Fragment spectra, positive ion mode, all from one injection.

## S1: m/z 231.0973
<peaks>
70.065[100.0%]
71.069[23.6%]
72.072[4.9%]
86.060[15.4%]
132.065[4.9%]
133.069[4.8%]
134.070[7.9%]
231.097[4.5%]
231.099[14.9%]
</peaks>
C9H15N2O5+; most likely C9H14N2O5 as [M+H]+. No structure assigned. Collision energy 30.
Assigned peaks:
  70.065 C4H8N+ (C5H7NO5 lost)
  86.060 C4H8NO+ (C5H7NO4 lost)
  132.065 C5H10NO3+ (C4H5NO2 lost)
  231.097 C9H15N2O5+ precursor
  231.099 C9H15N2O5+ precursor
Candidates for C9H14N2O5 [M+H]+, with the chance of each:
  H-Pro-Asp-OH, O=C(O)CC(NC(=O)C1CCCN1)C(=O)O, p=0.22
  something else, p=0.78

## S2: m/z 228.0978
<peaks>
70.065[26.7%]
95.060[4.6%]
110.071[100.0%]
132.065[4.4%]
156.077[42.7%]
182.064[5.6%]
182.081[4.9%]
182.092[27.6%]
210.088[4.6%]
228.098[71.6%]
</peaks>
Composition C9H14N3O4+; not identified further. Collision energy 30.
Assigned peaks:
  70.065 C4H8N+ (C5H6N2O4 lost)
  95.060 C5H7N2+ (C4H7NO4 lost)
  110.071 C5H8N3+ (C4H6O4 lost)
  132.065 C5H10NO3+ (C4H4N2O lost)
  156.077 C6H10N3O2+ (C3H4O2 lost)
  182.092 C8H12N3O2+ (CH2O2 lost)
  210.088 C9H12N3O3+ (H2O lost)
  228.098 C9H14N3O4+ precursor

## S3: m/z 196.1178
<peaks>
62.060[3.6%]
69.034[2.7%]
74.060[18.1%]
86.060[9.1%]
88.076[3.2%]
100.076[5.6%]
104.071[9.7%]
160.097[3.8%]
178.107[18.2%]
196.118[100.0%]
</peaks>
C7H18NO5+; most likely C7H17NO5 as [M+H]+. No structure assigned. Collision energy 30.
Assigned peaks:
  62.060 C2H8NO+ (C5H10O4 lost)
  69.034 C4H5O+ (C3H13NO4 lost)
  74.060 C3H8NO+ (C4H10O4 lost)
  86.060 C4H8NO+ (C3H10O4 lost)
  88.076 C4H10NO+ (C3H8O4 lost)
  100.076 C5H10NO+ (C2H8O4 lost)
  104.071 C4H10NO2+ (C3H8O3 lost)
  160.097 C7H14NO3+ (2 H2O lost)
  178.107 C7H16NO4+ (H2O lost)
  196.118 C7H18NO5+ precursor

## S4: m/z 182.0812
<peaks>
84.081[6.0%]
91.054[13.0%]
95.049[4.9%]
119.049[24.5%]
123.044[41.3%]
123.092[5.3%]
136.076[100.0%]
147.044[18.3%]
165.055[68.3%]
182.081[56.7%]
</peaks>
Level 2: Tyrosine | C9H11NO3 | [M+H]+ | NC(Cc1ccc(O)cc1)C(=O)O. Collision energy 30.
Assigned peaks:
  91.054 C7H7+ (C2H5NO3 lost)
  95.049 C6H7O+ (C3H5NO2 lost)
  119.049 C8H7O+ (CH5NO2 lost)
  123.044 C7H7O2+ (C2H5NO lost)
  136.076 C8H10NO+ (CH2O2 lost)
  147.044 C9H7O2+ (H2O + NH3 lost)
  165.055 C9H9O3+ (NH3 lost)
  182.081 C9H12NO3+ precursor

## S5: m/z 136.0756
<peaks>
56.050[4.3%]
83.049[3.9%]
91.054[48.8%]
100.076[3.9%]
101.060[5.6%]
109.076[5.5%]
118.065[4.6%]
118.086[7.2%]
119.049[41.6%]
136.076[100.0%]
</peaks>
Composition C8H10NO+; not identified further. Collision energy 30.
Assigned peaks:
  56.050 C3H6N+ (C5H4O lost)
  83.049 C5H7O+ (C3H3N lost)
  91.054 C7H7+ (CH3NO lost)
  118.065 C8H8N+ (H2O lost)
  119.049 C8H7O+ (NH3 lost)
  136.076 C8H10NO+ precursor

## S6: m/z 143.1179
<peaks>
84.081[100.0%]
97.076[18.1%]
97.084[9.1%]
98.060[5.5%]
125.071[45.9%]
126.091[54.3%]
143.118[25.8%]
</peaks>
Composition C7H15N2O+; not identified further. Collision energy 30.
Assigned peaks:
  84.081 C5H10N+ (C2H5NO lost)
  97.076 C5H9N2+ (C2H6O lost)
  98.060 C5H8NO+ (C2H7N lost)
  126.091 C7H12NO+ (NH3 lost)
  143.118 C7H15N2O+ precursor

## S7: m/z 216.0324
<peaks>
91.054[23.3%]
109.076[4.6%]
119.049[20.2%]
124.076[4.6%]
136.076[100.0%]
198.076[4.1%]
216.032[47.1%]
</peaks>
Composition C8H10NO4S+; not identified further. Collision energy 30.
Assigned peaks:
  91.054 C7H7+ (CH3NO4S lost)
  119.049 C8H7O+ (H3NO3S lost)
  124.076 C7H10NO+ (CO3S lost)
  136.076 C8H10NO+ (SO3 lost)
  216.032 C8H10NO4S+ precursor

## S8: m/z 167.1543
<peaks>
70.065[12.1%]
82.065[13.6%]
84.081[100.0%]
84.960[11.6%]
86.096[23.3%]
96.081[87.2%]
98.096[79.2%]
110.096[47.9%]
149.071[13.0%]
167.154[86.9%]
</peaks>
Composition C10H19N2+; not identified further. Collision energy 30.
Assigned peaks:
  70.065 C4H8N+ (C6H11N lost)
  82.065 C5H8N+ (C5H11N lost)
  84.081 C5H10N+ (C5H9N lost)
  86.096 C5H12N+ (C5H7N lost)
  96.081 C6H10N+ (C4H9N lost)
  98.096 C6H12N+ (C4H7N lost)
  110.096 C7H12N+ (C3H7N lost)
  167.154 C10H19N2+ precursor

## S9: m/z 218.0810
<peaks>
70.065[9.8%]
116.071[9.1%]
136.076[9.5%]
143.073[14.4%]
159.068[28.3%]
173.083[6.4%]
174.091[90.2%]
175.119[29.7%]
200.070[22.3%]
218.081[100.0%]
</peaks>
C12H12NO3+; most likely C12H11NO3 as [M+H]+. No structure assigned. Collision energy 30.
Assigned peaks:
  70.065 C4H8N+ (C8H4O3 lost)
  136.076 C8H10NO+ (C4H2O2 lost)
  143.073 C10H9N+•
  159.068 C10H9NO+•
  174.091 C11H12NO+ (CO2 lost)
  200.070 C12H10NO2+ (H2O lost)
  218.081 C12H12NO3+ precursor
Candidates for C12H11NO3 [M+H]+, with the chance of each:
  5-(4-methoxyphenyl)-1H-pyrrole-3-carboxylic acid, COc1ccc(-c2cc(C(=O)O)c[nH]2)cc1, p=0.08
  1-(4-methoxyphenyl)pyrrole-3-carboxylic acid, COc1ccc(-n2ccc(C(=O)O)c2)cc1, p=0.06
  something else, p=0.86

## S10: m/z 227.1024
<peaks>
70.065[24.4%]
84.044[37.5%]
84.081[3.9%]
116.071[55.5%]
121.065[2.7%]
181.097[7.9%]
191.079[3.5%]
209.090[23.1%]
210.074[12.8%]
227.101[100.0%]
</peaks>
Neutral formula C10H14N2O4 ([M+H]+); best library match PyroGlu-Pro, SMILES O=C1CCC(C(=O)N2CCCC2C(=O)O)N1. Collision energy 30.
Assigned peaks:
  70.065 C4H8N+ pyrrolinium (proline/pyrrolidine immonium)
  84.044 C4H6NO+ from *C1CCC(=O)N1
  84.081 C5H10N+ (C5H5NO4 lost)
  116.071 C5H10NO2+ (C5H5NO2 lost)
  181.097 C9H13N2O2+ (CH2O2 lost)
  227.101 C10H15N2O4+ precursor

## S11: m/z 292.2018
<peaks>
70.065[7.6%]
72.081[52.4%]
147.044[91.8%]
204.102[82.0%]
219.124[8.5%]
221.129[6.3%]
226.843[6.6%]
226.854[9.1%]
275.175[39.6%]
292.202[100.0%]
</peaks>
Level 3: related to the [M+H]+ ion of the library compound, NCCCCNCCCNC(=O)C=Cc1ccccc1, with +O (+15.9949 Da). That gives C16H25N3O2 ([M+H]+). The formula is firmer than the structure. Collision energy 30.
Assigned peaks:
  72.081 C4H10N+
  147.044 C9H7O2+ (C7H19N3 lost)
  204.102 C12H14NO2+ (C4H12N2 lost)
  221.129 C12H17N2O2+ (C4H9N lost)
  275.175 C16H23N2O2+ (NH3 lost)
  292.202 C16H26N3O2+ precursor

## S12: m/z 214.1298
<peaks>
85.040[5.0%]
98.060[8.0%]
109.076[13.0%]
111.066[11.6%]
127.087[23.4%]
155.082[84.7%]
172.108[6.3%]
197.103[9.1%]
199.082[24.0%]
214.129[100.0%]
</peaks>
C8H16N5O2+; most likely C8H15N5O2 as [M+H]+. No structure assigned. Likely class: Carboxylic acids and derivatives. Collision energy 30.
Assigned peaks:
  85.040 C3H5N2O+ (C5H11N3O lost)
  98.060 C5H8NO+ (C3H8N4O lost)
  109.076 C6H9N2+ (C2H7N3O2 lost)
  111.066 C4H7N4+ (C4H9NO2 lost)
  127.087 C6H11N2O+ (C2H5N3O lost)
  155.082 C7H11N2O2+ (CH5N3 lost)
  172.108 C7H14N3O2+ (CH2N2 lost)
  197.103 C8H13N4O2+ (NH3 lost)
  214.129 C8H16N5O2+ precursor
Candidates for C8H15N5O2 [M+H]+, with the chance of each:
  2-[3-[(2S)-3,6-dioxopiperazin-2-yl]propyl]guanidine, NC(N)=NCCCC1NC(=O)CNC1=O, p=0.46
  something else, p=0.54

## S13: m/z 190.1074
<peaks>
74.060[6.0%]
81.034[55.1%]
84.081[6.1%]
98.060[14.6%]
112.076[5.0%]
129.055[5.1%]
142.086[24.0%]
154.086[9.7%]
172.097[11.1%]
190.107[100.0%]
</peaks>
Composition C8H16NO4+; not identified further. Collision energy 30.
Assigned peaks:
  74.060 C3H8NO+ (C5H8O3 lost)
  81.034 C5H5O+ (C3H11NO3 lost)
  84.081 C5H10N+ (C3H6O4 lost)
  98.060 C5H8NO+ (C3H8O3 lost)
  112.076 C6H10NO+ (C2H6O3 lost)
  129.055 C6H9O3+ (C2H7NO lost)
  142.086 C7H12NO2+ (CH4O2 lost)
  154.086 C8H12NO2+ (2 H2O lost)
  172.097 C8H14NO3+ (H2O lost)
  190.107 C8H16NO4+ precursor

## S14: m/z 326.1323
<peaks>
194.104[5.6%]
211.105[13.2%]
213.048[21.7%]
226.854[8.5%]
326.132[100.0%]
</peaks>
C12H21N3NaO6+; most likely C12H21N3O6 as [M+Na]+. No structure assigned. This ion alone may not settle the call. Collision energy 30.
Assigned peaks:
  211.105 C8H16N2NaO3+ (C4H5NO3 lost)
  213.048 C6H10N2NaO5+ (C6H11NO lost)
  326.132 C12H21N3NaO6+ precursor

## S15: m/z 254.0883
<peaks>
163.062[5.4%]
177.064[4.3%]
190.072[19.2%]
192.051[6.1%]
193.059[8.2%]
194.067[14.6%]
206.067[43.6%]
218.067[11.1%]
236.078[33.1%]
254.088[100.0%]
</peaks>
C9H12N5O4+; most likely C9H11N5O4 as [M+H]+. No structure assigned. Collision energy 30.
Assigned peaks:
  163.062 C7H7N4O+ (C2H5NO3 lost)
  190.072 C8H8N5O+ (CH2O2 + H2O lost)
  192.051 C7H6N5O2+ (C2H6O2 lost)
  193.059 C7H7N5O2+•
  194.067 C7H8N5O2+ (C2H4O2 lost)
  206.067 C8H8N5O2+ (CH4O2 lost)
  218.067 C9H8N5O2+ (2 H2O lost)
  236.078 C9H10N5O3+ (H2O lost)
  254.088 C9H12N5O4+ precursor
Candidates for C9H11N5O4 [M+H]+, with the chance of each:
  Neopterin, Nc1nc(O)c2nc(C(O)C(O)CO)cnc2n1, p=0.30
  Nc1nc2nc(C(O)C(O)CO)cnc2c(=O)[nH]1, p=0.25
  something else, p=0.45

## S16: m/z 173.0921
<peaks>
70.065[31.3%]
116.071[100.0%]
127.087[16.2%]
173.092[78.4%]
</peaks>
Composition C7H13N2O3+; not identified further. Collision energy 30.
Assigned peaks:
  70.065 C4H8N+ (C3H5NO3 lost)
  116.071 C5H10NO2+ (C2H3NO lost)
  127.087 C6H11N2O+ (CH2O2 lost)
  173.092 C7H13N2O3+ precursor

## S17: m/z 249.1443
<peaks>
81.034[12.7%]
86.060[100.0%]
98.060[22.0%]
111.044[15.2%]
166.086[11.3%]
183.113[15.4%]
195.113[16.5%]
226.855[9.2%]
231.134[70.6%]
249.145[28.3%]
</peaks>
C10H21N2O5+; most likely C10H20N2O5 as [M+H]+. No structure assigned. Collision energy 30.
Assigned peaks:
  81.034 C5H5O+ (C5H16N2O4 lost)
  86.060 C4H8NO+ (C6H13NO4 lost)
  98.060 C5H8NO+ (C5H13NO4 lost)
  111.044 C6H7O2+ (C4H14N2O3 lost)
  166.086 C9H12NO2+ (CH9NO3 lost)
  183.113 C9H15N2O2+ (CH6O3 lost)
  195.113 C10H15N2O2+ (3 H2O lost)
  231.134 C10H19N2O4+ (H2O lost)
  249.145 C10H21N2O5+ precursor

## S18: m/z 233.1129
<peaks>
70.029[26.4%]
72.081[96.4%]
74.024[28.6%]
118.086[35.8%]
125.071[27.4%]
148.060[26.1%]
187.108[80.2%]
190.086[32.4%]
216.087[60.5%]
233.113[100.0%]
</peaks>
C9H17N2O5+; most likely C9H16N2O5 as [M+H]+. No structure assigned. Collision energy 30.
Assigned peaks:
  70.029 C3H4NO+ (C6H13NO4 lost)
  72.081 C4H10N+ (C5H7NO5 lost)
  74.024 C2H4NO2+ (C7H13NO3 lost)
  118.086 C5H12NO2+ (C4H5NO3 lost)
  125.071 C6H9N2O+ (C3H8O4 lost)
  148.060 C5H10NO4+ (C4H7NO lost)
  187.108 C8H15N2O3+ (CH2O2 lost)
  216.087 C9H14NO5+ (NH3 lost)
  233.113 C9H17N2O5+ precursor

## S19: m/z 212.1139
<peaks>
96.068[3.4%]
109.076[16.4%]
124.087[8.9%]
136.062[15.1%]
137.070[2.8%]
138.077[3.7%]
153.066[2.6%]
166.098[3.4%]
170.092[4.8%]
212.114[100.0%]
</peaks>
C8H14N5O2+; most likely C8H13N5O2 as [M+H]+. No structure assigned. Collision energy 30.
Assigned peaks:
  109.076 C6H9N2+ (C2H5N3O2 lost)
  124.087 C6H10N3+ (C2H4N2O2 lost)
  136.062 C5H6N5+ (C3H8O2 lost)
  137.070 C5H7N5+•
  138.077 C5H8N5+ (C3H6O2 lost)
  153.066 C7H9N2O2+ (CH5N3 lost)
  170.092 C7H12N3O2+ (CH2N2 lost)
  212.114 C8H14N5O2+ precursor

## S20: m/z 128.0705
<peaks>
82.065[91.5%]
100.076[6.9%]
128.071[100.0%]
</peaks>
Composition C6H10NO2+; not identified further. Collision energy 30.
Assigned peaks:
  82.065 C5H8N+ (CH2O2 lost)
  100.076 C5H10NO+ (CO lost)
  128.071 C6H10NO2+ precursor

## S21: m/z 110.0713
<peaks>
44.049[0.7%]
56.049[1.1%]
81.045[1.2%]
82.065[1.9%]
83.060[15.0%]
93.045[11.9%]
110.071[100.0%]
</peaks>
Composition C5H8N3+; not identified further. Collision energy 30.
Assigned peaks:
  44.049 C2H6N+ (C3H2N2 lost)
  56.049 C3H6N+ (C2H2N2 lost)
  81.045 C4H5N2+ (CH3N lost)
  83.060 C4H7N2+ (HCN lost)
  93.045 C5H5N2+ (NH3 lost)
  110.071 C5H8N3+ precursor

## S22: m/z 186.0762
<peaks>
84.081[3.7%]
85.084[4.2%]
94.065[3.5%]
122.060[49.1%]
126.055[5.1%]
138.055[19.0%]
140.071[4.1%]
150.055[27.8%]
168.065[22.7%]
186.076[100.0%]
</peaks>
C8H12NO4+; most likely C8H11NO4 as [M+H]+. No structure assigned. Collision energy 30.
Assigned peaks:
  84.081 C5H10N+ (C3H2O4 lost)
  94.065 C6H8N+ (C2H4O4 lost)
  122.060 C7H8NO+ (CH2O2 + H2O lost)
  126.055 C6H8NO2+ (C2H4O2 lost)
  138.055 C7H8NO2+ (CH4O2 lost)
  140.071 C7H10NO2+ (CH2O2 lost)
  150.055 C8H8NO2+ (2 H2O lost)
  168.065 C8H10NO3+ (H2O lost)
  186.076 C8H12NO4+ precursor

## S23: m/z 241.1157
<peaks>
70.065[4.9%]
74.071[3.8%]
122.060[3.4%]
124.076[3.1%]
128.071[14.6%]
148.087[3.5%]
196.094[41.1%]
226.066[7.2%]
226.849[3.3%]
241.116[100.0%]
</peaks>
Composition C9H18N2NaO4+; not identified further. This ion alone may not settle the call. Collision energy 30.
Assigned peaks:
  70.065 C4H8N+ (C5H10NNaO4 lost)
  122.060 C7H8NO+ (C2H10NNaO3 lost)
  124.076 C7H10NO+ (C2H8NNaO3 lost)
  128.071 C6H10NO2+ (C3H8NNaO2 lost)
  196.094 C8H15NNaO3+ (CH3NO lost)
  241.116 C9H18N2NaO4+ precursor

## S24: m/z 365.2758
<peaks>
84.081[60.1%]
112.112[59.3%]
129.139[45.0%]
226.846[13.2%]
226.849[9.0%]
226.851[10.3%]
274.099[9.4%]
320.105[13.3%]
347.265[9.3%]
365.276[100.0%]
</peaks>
C16H37N4O5+; most likely C16H36N4O5 as [M+H]+. No structure assigned. Collision energy 30.
Assigned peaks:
  84.081 C5H10N+
  112.112 C7H14N+
  129.139 C7H17N2+
  347.265 C16H35N4O4+ (H2O lost)
  365.276 C16H37N4O5+ precursor

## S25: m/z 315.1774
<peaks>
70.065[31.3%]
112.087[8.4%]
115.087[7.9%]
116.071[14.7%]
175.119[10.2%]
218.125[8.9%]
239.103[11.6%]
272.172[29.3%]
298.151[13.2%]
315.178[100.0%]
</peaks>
C12H23N6O4+; most likely C12H22N6O4 as [M+H]+. No structure assigned. Collision energy 30.
Assigned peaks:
  70.065 C4H8N+
  112.087 C5H10N3+
  115.087 C5H11N2O+
  116.071 C5H10NO2+ (C7H13N5O2 lost)
  175.119 C6H15N4O2+ (C6H8N2O2 lost)
  218.125 C7H16N5O3+ (C5H7NO lost)
  272.172 C11H22N5O3+ (HNCO lost)
  298.151 C12H20N5O4+ (NH3 lost)
  315.178 C12H23N6O4+ precursor

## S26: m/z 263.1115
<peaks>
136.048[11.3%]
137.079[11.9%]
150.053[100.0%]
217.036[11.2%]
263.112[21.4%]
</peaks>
Not annotated. Collision energy 30.

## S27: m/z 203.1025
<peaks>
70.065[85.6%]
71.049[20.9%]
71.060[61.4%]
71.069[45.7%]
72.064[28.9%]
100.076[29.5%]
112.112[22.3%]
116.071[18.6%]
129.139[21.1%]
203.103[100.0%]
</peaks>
Composition C8H15N2O4+; not identified further. Collision energy 30.
Assigned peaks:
  70.065 C4H8N+ (C4H7NO4 lost)
  71.049 C4H7O+ (C4H8N2O3 lost)
  71.060 C3H7N2+ (C5H8O4 lost)
  100.076 C5H10NO+ (C3H5NO3 lost)
  112.112 C7H14N+ (CHNO4 lost)
  116.071 C5H10NO2+ (C3H5NO2 lost)
  203.103 C8H15N2O4+ precursor

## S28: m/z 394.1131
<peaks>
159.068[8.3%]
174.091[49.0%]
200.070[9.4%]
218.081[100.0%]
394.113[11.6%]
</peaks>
Tentative composition C18H20NO9+. Collision energy 30.
Assigned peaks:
  174.091 C11H12NO+
  200.070 C12H10NO2+ (C6H10O7 lost)
  218.081 C12H12NO3+ (C6H8O6 lost)
  394.113 C18H20NO9+ precursor

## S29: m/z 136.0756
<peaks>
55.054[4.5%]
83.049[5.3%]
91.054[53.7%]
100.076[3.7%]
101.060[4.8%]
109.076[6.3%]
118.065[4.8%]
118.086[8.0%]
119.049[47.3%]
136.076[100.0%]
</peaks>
Composition C8H10NO+; not identified further. Likely class: Phenols. Collision energy 30.
Assigned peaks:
  55.054 C4H7+ (C4H3NO lost)
  83.049 C5H7O+ (C3H3N lost)
  91.054 C7H7+ (CH3NO lost)
  118.065 C8H8N+ (H2O lost)
  119.049 C8H7O+ (NH3 lost)
  136.076 C8H10NO+ precursor

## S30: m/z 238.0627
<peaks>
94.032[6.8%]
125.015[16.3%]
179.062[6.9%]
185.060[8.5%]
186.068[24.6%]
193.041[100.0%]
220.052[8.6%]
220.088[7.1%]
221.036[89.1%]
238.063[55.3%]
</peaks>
Composition C12H13ClNO2+; not identified further. Collision energy 30.
Assigned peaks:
  125.015 C7H6Cl+ (C5H7NO2 lost)
  179.062 C11H12Cl+ (CHNO2 lost)
  193.041 C11H10ClO+ (CH3NO lost)
  220.052 C12H11ClNO+ (H2O lost)
  221.036 C12H10ClO2+ (NH3 lost)
  238.063 C12H13ClNO2+ precursor

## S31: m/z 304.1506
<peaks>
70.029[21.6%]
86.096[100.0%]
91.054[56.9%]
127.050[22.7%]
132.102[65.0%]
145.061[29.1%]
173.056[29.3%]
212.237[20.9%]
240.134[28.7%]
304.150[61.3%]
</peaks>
C12H22N3O6+; most likely C12H21N3O6 as [M+H]+. No structure assigned. Collision energy 30.
Assigned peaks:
  70.029 C3H4NO+
  86.096 C5H12N+
  91.054 C7H7+
  127.050 C5H7N2O2+ (C7H15NO4 lost)
  132.102 C6H14NO2+ (C6H8N2O4 lost)
  145.061 C5H9N2O3+ (C7H13NO3 lost)
  173.056 C6H9N2O4+ (C6H13NO2 lost)
  240.134 C11H18N3O3+ (CH2O2 + H2O lost)
  304.150 C12H22N3O6+ precursor
Candidates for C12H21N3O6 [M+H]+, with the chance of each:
  Asp-Gly-Leu, CC(C)CC(NC(=O)CNC(=O)C(N)CC(=O)O)C(=O)O, p=0.16
  Asp-Gly-Ile, CCC(C)C(NC(=O)CNC(=O)C(N)CC(=O)O)C(=O)O, p=0.09
  something else, p=0.75

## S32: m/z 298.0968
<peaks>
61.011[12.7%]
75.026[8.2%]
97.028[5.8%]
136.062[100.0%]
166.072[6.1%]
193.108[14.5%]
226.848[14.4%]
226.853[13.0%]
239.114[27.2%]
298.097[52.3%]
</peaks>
Tentative: 5'-methylthioadenosine (C11H15N5O3S, [M+H]+), CSCC1OC(n2cnc3c(N)ncnc32)C(O)C1O, or a close isomer. Collision energy 30.
Assigned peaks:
  61.011 C2H5S+
  75.026 C3H7S+
  97.028 C5H5O2+
  136.062 C5H6N5+ (C6H10O3S lost)
  298.097 C11H16N5O3S+ precursor

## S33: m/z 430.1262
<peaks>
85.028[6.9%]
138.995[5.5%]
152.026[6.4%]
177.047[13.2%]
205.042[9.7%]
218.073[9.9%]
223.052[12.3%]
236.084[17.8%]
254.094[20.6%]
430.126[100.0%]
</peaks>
C19H25ClNO8+; most likely C19H24ClNO8 as [M+H]+. No structure assigned. Collision energy 30.
Assigned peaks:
  85.028 C4H5O2+
  138.995 C7H4ClO+
  152.026 C8H7ClN+
  177.047 C11H10Cl+
  205.042 C12H10ClO+
  218.073 C13H13ClN+
  223.052 C12H12ClO2+
  236.084 C13H15ClNO+ (C6H10O7 lost)
  254.094 C13H17ClNO2+ (C6H8O6 lost)
  430.126 C19H25ClNO8+ precursor
Candidates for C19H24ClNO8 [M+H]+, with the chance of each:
  CNC1(c2ccccc2Cl)CCCC(OC2OC(C(=O)O)C(O)C(O)C2O)C1=O (in silico), p=0.13
  something else, p=0.87

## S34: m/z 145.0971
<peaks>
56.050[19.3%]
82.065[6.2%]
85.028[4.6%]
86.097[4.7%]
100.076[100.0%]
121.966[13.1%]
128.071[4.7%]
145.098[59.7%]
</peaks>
Not annotated. Collision energy 30.

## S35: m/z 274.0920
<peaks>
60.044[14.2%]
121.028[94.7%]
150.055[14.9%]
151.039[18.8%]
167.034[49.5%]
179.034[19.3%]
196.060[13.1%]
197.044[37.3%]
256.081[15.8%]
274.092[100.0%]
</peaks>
[M+H-2H2O]+ of N-acetylneuraminate (C11H19NO9); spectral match. CC(=O)NC1C(O)CC(O)(C(=O)O)OC1C(O)C(O)CO Isomers are not excluded. Collision energy 30.
Assigned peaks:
  60.044 C2H6NO+
  121.028 C7H5O2+ (C4H11NO5 lost)
  150.055 C8H8NO2+ (C3H8O5 lost)
  151.039 C8H7O3+ (C3H9NO4 lost)
  167.034 C8H7O4+ (C3H9NO3 lost)
  179.034 C9H7O4+ (C2H9NO3 lost)
  196.060 C9H10NO4+ (C2H6O3 lost)
  197.044 C9H9O5+ (C2H7NO2 lost)
  274.092 C11H16NO7+ precursor

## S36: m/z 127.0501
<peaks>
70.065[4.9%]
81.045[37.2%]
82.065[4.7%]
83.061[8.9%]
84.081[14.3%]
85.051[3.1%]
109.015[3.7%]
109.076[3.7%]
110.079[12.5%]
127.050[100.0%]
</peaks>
C5H7N2O2+; most likely C5H6N2O2 as [M+H]+. No structure assigned. Collision energy 30.
Assigned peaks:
  81.045 C4H5N2+ (CH2O2 lost)
  83.061 C4H7N2+ (CO2 lost)
  127.050 C5H7N2O2+ precursor

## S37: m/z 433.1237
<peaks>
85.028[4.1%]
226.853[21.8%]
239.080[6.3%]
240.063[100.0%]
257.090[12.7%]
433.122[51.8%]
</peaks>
Unassigned. Collision energy 30.

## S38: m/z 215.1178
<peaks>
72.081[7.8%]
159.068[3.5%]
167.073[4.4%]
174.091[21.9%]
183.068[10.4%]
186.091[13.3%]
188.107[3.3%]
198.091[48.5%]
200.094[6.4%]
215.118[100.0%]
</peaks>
Composition C13H15N2O+; not identified further. Collision energy 30.
Assigned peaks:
  72.081 C4H10N+ (C9H5NO lost)
  174.091 C11H12NO+ (C2H3N lost)
  183.068 C12H9NO+•
  186.091 C12H12NO+ (CH3N lost)
  188.107 C12H14NO+ (HCN lost)
  198.091 C13H12NO+ (NH3 lost)
  215.118 C13H15N2O+ precursor
